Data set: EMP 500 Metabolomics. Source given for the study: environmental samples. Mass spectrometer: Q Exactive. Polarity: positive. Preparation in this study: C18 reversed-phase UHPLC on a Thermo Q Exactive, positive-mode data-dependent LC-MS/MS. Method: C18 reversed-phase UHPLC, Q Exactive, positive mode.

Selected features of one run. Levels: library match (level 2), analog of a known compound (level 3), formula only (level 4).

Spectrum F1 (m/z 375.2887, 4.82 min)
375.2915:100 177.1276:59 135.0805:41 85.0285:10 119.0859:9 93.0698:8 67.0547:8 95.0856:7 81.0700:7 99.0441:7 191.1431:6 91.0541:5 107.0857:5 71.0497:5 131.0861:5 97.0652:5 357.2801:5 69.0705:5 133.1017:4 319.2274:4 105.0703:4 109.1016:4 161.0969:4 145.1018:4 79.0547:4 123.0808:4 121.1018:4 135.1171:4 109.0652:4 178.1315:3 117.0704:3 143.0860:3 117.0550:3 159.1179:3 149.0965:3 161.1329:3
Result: The ion is C24H39O3+. Estimated probability 0.96.
Peak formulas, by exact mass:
375.2915 C24H39O3+ (precursor)
357.2801 C24H37O2+
319.2274 C20H31O3+
191.1431 C13H19O+
177.1276 C12H17O+
161.1329 C12H17+
161.0969 C11H13O+
159.1179 C12H15+
149.0965 C10H13O+
145.1018 C11H13+
143.0860 C11H11+
135.1171 C10H15+
135.0805 C9H11O+
133.1017 C10H13+
131.0861 C10H11+
123.0808 C8H11O+
121.1018 C9H13+
119.0859 C9H11+
117.0704 C9H9+
117.0550 C5H9O3+
109.1016 C8H13+
109.0652 C7H9O+
107.0857 C8H11+
105.0703 C8H9+
99.0441 C5H7O2+
97.0652 C6H9O+
95.0856 C7H11+
93.0698 C7H9+
91.0541 C7H7+
85.0285 C4H5O2+
81.0700 C6H9+
79.0547 C6H7+
71.0497 C4H7O+
69.0705 C5H9+
67.0547 C5H7+

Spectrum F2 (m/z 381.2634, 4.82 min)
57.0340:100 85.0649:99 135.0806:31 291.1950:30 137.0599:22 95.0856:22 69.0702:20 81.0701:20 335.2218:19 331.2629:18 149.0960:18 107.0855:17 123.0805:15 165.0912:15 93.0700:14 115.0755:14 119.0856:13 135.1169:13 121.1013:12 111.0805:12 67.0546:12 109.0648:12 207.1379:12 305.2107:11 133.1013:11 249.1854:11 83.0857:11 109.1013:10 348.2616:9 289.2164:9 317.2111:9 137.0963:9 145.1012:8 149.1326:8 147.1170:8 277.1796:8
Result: The ion is C22H37O5+. Estimated probability 0.98.
Peak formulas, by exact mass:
335.2218 C20H31O4+
317.2111 C20H29O3+
305.2107 C19H29O3+
291.1950 C18H27O3+
289.2164 C19H29O2+
277.1796 C17H25O3+
249.1854 C16H25O2+
207.1379 C13H19O2+
165.0912 C10H13O2+
149.1326 C11H17+
149.0960 C10H13O+
147.1170 C11H15+
145.1012 C11H13+
137.0963 C9H13O+
137.0599 C8H9O2+
135.1169 C10H15+
135.0806 C9H11O+
133.1013 C10H13+
123.0805 C8H11O+
121.1013 C9H13+
119.0856 C9H11+
115.0755 C6H11O2+
111.0805 C7H11O+
109.1013 C8H13+
109.0648 C7H9O+
107.0855 C8H11+
95.0856 C7H11+
93.0700 C7H9+
85.0649 C5H9O+
83.0857 C6H11+
81.0701 C6H9+
69.0702 C5H9+
67.0546 C5H7+
57.0340 C3H5O+

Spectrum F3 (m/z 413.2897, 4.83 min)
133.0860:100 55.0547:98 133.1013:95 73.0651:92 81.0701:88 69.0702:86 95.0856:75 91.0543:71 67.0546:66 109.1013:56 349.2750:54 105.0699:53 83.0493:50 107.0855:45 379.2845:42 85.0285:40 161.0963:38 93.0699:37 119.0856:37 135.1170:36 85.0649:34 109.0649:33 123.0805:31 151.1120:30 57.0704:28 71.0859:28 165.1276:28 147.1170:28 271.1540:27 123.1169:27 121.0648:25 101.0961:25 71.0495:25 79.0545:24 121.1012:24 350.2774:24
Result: The ion is C23H41O6+. Estimated probability 0.99.
Peak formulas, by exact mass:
349.2750 C22H37O3+
271.1540 C14H23O5+
165.1276 C11H17O+
161.0963 C11H13O+
151.1120 C10H15O+
147.1170 C11H15+
135.1170 C10H15+
133.1013 C10H13+
123.1169 C9H15+
123.0805 C8H11O+
121.1012 C9H13+
121.0648 C8H9O+
119.0856 C9H11+
109.1013 C8H13+
109.0649 C7H9O+
107.0855 C8H11+
105.0699 C8H9+
101.0961 C6H13O+
95.0856 C7H11+
93.0699 C7H9+
91.0543 C7H7+
85.0649 C5H9O+
85.0285 C4H5O2+
83.0493 C5H7O+
81.0701 C6H9+
79.0545 C6H7+
73.0651 C4H9O+
71.0859 C5H11+
71.0495 C4H7O+
69.0702 C5H9+
67.0546 C5H7+
57.0704 C4H9+
55.0547 C4H7+

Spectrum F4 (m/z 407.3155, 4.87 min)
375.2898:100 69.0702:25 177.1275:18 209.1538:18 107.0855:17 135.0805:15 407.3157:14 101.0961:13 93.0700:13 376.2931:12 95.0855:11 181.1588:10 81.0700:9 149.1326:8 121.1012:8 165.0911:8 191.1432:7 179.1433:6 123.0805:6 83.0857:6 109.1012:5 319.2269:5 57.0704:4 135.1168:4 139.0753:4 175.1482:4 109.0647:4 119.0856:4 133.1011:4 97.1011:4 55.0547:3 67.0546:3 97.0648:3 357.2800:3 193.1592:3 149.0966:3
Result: The ion is C25H43O4+. Estimated probability 0.92.
Peak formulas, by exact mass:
407.3157 C25H43O4+ (precursor)
375.2898 C24H39O3+
319.2269 C20H31O3+
209.1538 C13H21O2+
191.1432 C13H19O+
181.1588 C12H21O+
179.1433 C12H19O+
177.1275 C12H17O+
175.1482 C13H19+
165.0911 C10H13O2+
149.1326 C11H17+
139.0753 C8H11O2+
135.1168 C10H15+
135.0805 C9H11O+
133.1011 C10H13+
123.0805 C8H11O+
121.1012 C9H13+
119.0856 C9H11+
109.1012 C8H13+
109.0647 C7H9O+
107.0855 C8H11+
101.0961 C6H13O+
95.0855 C7H11+
93.0700 C7H9+
83.0857 C6H11+
81.0700 C6H9+
69.0702 C5H9+
57.0704 C4H9+

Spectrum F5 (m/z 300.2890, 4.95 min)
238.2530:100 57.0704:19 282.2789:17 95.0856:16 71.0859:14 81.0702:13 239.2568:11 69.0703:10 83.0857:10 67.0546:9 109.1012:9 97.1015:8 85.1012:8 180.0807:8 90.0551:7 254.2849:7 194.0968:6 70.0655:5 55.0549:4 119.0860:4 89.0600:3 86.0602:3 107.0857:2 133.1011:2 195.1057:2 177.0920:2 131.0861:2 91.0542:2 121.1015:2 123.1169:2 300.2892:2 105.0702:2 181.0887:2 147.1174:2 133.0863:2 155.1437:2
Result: C18H38NO2+; most likely C18H37NO2 as [M+H]+. No structure assigned. Estimated probability 0.84.
Peak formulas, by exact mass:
300.2892 C18H38NO2+ (precursor)
282.2789 C18H36NO+
254.2849 C17H36N+
238.2530 C16H32N+
119.0860 C9H11+
109.1012 C8H13+
97.1015 C7H13+
95.0856 C7H11+
90.0551 C3H8NO2+
85.1012 C6H13+
83.0857 C6H11+
81.0702 C6H9+
71.0859 C5H11+
70.0655 C4H8N+
69.0703 C5H9+
67.0546 C5H7+
57.0704 C4H9+
55.0549 C4H7+

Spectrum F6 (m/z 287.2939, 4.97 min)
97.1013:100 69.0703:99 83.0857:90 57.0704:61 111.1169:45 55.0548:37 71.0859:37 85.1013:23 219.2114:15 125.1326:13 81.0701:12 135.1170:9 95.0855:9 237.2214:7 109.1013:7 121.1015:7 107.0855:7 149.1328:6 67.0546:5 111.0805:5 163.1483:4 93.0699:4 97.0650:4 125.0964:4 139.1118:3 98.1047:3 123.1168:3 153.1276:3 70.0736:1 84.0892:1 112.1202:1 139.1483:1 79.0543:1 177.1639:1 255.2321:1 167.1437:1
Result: C18H39O2+; most likely C18H38O2 as [M+H]+. No structure assigned. Class: Fatty Acyls. Estimated probability 0.98.
Peak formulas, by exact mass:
125.1326 C9H17+
111.1169 C8H15+
109.1013 C8H13+
97.1013 C7H13+
95.0855 C7H11+
85.1013 C6H13+
83.0857 C6H11+
81.0701 C6H9+
71.0859 C5H11+
69.0703 C5H9+
67.0546 C5H7+
57.0704 C4H9+
55.0548 C4H7+

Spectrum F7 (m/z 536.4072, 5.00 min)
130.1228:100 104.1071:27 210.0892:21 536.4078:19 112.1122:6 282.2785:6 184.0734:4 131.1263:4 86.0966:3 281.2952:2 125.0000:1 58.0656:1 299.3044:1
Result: The ion is C28H59NO6P+. Class: Glycerophospholipids. Estimated probability 1.00.
Peak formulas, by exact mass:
536.4078 C28H59NO6P+ (precursor)
282.2785 C18H36NO+
210.0892 C7H17NO4P+
130.1228 C7H16NO+
112.1122 C7H14N+
104.1071 C5H14NO+

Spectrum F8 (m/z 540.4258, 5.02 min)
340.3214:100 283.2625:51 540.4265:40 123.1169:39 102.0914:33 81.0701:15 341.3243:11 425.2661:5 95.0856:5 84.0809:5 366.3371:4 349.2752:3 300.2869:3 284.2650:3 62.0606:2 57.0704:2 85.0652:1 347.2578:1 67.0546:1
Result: C31H58NO6+; most likely C31H57NO6 as [M+H]+. No structure assigned. Estimated probability 0.96.
Chance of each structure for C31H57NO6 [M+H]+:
0.23 CCCCCCCCCCCCCCCC(=O)OCCN1C(C)(C)CC(OC(=O)CCC(=O)O)CC1(C)C (in silico)
0.77 not listed
Peak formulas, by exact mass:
540.4265 C31H58NO6+ (precursor)
340.3214 C21H42NO2+
283.2625 C18H35O2+
123.1169 C9H15+
102.0914 C5H12NO+
95.0856 C7H11+
84.0809 C5H10N+
81.0701 C6H9+

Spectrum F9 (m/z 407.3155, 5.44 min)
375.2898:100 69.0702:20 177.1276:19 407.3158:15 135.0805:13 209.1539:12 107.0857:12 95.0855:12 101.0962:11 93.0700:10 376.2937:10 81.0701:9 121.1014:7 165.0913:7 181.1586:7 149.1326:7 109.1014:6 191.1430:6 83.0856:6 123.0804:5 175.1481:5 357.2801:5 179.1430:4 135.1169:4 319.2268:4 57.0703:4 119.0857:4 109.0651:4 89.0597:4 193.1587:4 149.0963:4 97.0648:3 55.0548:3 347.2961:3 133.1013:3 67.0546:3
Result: The ion is C25H43O4+. Estimated probability 0.92.
Peak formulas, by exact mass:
407.3158 C25H43O4+ (precursor)
375.2898 C24H39O3+
357.2801 C24H37O2+
319.2268 C20H31O3+
209.1539 C13H21O2+
191.1430 C13H19O+
181.1586 C12H21O+
179.1430 C12H19O+
177.1276 C12H17O+
175.1481 C13H19+
165.0913 C10H13O2+
149.1326 C11H17+
135.1169 C10H15+
135.0805 C9H11O+
123.0804 C8H11O+
121.1014 C9H13+
119.0857 C9H11+
109.1014 C8H13+
109.0651 C7H9O+
107.0857 C8H11+
101.0962 C6H13O+
95.0855 C7H11+
93.0700 C7H9+
83.0856 C6H11+
81.0701 C6H9+
69.0702 C5H9+
57.0703 C4H9+

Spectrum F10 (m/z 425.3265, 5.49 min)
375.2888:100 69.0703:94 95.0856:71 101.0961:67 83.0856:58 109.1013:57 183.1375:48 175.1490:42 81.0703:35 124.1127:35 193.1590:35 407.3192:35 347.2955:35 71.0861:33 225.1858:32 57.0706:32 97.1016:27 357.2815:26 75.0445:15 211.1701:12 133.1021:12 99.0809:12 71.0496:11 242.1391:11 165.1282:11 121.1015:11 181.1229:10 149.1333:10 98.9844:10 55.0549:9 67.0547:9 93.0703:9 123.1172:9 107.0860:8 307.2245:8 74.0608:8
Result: The ion is C25H45O5+. Estimated probability 0.96.
Peak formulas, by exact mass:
375.2888 C24H39O3+
347.2955 C23H39O2+
225.1858 C14H25O2+
211.1701 C13H23O2+
193.1590 C13H21O+
183.1375 C11H19O2+
181.1229 C11H17O2+
175.1490 C13H19+
165.1282 C11H17O+
149.1333 C11H17+
133.1021 C10H13+
123.1172 C9H15+
121.1015 C9H13+
109.1013 C8H13+
107.0860 C8H11+
101.0961 C6H13O+
99.0809 C6H11O+
97.1016 C7H13+
95.0856 C7H11+
93.0703 C7H9+
83.0856 C6H11+
81.0703 C6H9+
75.0445 C3H7O2+
71.0861 C5H11+
71.0496 C4H7O+
69.0703 C5H9+
67.0547 C5H7+
57.0706 C4H9+
55.0549 C4H7+

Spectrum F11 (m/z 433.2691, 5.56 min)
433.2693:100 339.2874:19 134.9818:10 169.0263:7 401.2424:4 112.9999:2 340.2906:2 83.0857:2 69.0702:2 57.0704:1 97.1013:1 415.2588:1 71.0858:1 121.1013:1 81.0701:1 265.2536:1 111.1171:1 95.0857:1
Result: C20H43NaO6P+; most likely C20H43O6P as [M+Na]+. No structure assigned. Estimated probability 0.94.
Chance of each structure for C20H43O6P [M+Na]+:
0.46 mlpa(O-16:0), CCCCCCCCCCCCCCCCOCC(O)COP(=O)(O)OC
0.06 2,3-dioctoxypropyl methyl hydrogen phosphate, CCCCCCCCOCC(COP(=O)(O)OC)OCCCCCCCC
0.48 not listed
Peak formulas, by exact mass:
433.2693 C20H43NaO6P+ (precursor)
415.2588 C20H41NaO5P+
401.2424 C19H39NaO5P+
339.2874 C19H40NaO3+
265.2536 C18H33O+
134.9818 CH5NaO4P+
121.1013 C9H13+
111.1171 C8H15+
97.1013 C7H13+
83.0857 C6H11+
81.0701 C6H9+
71.0858 C5H11+
69.0702 C5H9+
57.0704 C4H9+

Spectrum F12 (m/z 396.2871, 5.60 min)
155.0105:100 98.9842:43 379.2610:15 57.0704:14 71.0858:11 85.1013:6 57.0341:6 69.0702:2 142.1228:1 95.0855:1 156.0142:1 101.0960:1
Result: The ion is C19H43NO5P+. Estimated probability 0.98.
Chance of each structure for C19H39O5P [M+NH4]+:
0.18 CCCCCCCCCCCCCCCCOCC1COP(=O)(O)O1
0.82 not listed
Peak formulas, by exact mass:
379.2610 C19H40O5P+
155.0105 C3H8O5P+
98.9842 H4O4P+
85.1013 C6H13+
71.0858 C5H11+
57.0704 C4H9+
57.0341 C3H5O+

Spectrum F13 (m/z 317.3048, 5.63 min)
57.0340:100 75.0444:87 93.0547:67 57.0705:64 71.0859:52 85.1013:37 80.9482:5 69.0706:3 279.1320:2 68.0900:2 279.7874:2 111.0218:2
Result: [M+H]+ of C19H40O3. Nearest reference: MG O-16:0; the fit is partial. The spectrum gives chain length, not branching or attachment site.
Peak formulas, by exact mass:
93.0547 C3H9O3+
85.1013 C6H13+
75.0444 C3H7O2+
71.0859 C5H11+
69.0706 C5H9+
57.0705 C4H9+
57.0340 C3H5O+

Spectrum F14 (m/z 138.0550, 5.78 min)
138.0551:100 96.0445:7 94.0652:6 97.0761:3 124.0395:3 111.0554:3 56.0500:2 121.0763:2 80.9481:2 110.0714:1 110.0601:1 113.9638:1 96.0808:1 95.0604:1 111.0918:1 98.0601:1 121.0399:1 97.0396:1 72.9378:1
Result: The ion is C7H8NO2+. Estimated probability 1.00.
Peak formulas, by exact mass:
138.0551 C7H8NO2+ (precursor)
124.0395 C6H6NO2+
110.0601 C6H8NO+
96.0445 C5H6NO+
94.0652 C6H8N+
56.0500 C3H6N+

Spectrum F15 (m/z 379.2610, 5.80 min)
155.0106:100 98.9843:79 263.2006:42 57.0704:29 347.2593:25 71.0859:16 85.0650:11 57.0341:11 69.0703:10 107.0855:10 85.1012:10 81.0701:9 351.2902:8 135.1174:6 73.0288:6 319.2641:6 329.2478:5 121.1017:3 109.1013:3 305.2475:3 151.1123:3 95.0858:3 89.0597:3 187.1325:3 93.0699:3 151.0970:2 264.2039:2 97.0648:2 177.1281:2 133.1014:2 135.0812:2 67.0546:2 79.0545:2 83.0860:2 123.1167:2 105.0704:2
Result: C19H40O5P+; most likely C19H39O5P as [M+H]+. No structure assigned. Estimated probability 0.91.
Peak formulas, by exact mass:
263.2006 C17H27O2+
155.0106 C3H8O5P+
135.1174 C10H15+
107.0855 C8H11+
98.9843 H4O4P+
85.1012 C6H13+
85.0650 C5H9O+
81.0701 C6H9+
73.0288 C3H5O2+
71.0859 C5H11+
69.0703 C5H9+
57.0704 C4H9+
57.0341 C3H5O+

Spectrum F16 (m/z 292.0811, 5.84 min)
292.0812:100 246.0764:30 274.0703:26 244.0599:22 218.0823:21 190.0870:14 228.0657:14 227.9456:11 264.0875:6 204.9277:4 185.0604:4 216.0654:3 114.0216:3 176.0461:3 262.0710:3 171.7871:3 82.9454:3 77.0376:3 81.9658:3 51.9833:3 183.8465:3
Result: C14H14NO6+; most likely C14H13NO6 as [M+H]+. No structure assigned. Estimated probability 0.81.
Chance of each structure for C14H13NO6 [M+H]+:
0.09 Lycoricidine, OC1=NC2C(=CC(O)C(O)C2O)c2cc3c(cc21)OCO3
0.04 CCC1C(=O)OCc2c1c(C(=O)O)c1n(c2=O)CCC1=O
0.87 not listed
Peak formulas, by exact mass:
292.0812 C14H14NO6+ (precursor)
274.0703 C14H12NO5+
264.0875 C13H14NO5+
262.0710 C13H12NO5+
246.0764 C13H12NO4+
244.0599 C13H10NO4+
228.0657 C13H10NO3+
218.0823 C12H12NO3+
216.0654 C12H10NO3+
190.0870 C11H12NO2+
185.0604 C12H9O2+
176.0461 C10H8O3+•

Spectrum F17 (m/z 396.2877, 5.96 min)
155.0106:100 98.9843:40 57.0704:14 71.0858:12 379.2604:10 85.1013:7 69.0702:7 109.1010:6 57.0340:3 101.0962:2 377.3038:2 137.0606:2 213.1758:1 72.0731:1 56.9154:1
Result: The ion is C19H43NO5P+. Estimated probability 0.98.
Chance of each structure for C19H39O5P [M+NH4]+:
0.18 CCCCCCCCCCCCCCCCOCC1COP(=O)(O)O1
0.82 not listed
Peak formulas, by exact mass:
379.2604 C19H40O5P+
155.0106 C3H8O5P+
109.1010 C8H13+
98.9843 H4O4P+
85.1013 C6H13+
71.0858 C5H11+
69.0702 C5H9+
57.0704 C4H9+

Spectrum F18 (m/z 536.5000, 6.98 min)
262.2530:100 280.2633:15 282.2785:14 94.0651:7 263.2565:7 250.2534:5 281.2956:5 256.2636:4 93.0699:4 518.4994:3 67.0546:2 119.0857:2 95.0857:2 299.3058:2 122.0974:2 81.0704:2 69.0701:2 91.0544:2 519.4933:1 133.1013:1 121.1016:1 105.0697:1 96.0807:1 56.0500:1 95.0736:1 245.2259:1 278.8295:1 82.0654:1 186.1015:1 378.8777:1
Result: C34H66NO3+; most likely C34H65NO3 as [M+H]+. No structure assigned. Estimated probability 0.95.
Peak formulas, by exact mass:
282.2785 C18H36NO+
280.2633 C18H34NO+
262.2530 C18H32N+
256.2636 C16H34NO+
250.2534 C17H32N+
94.0651 C6H8N+
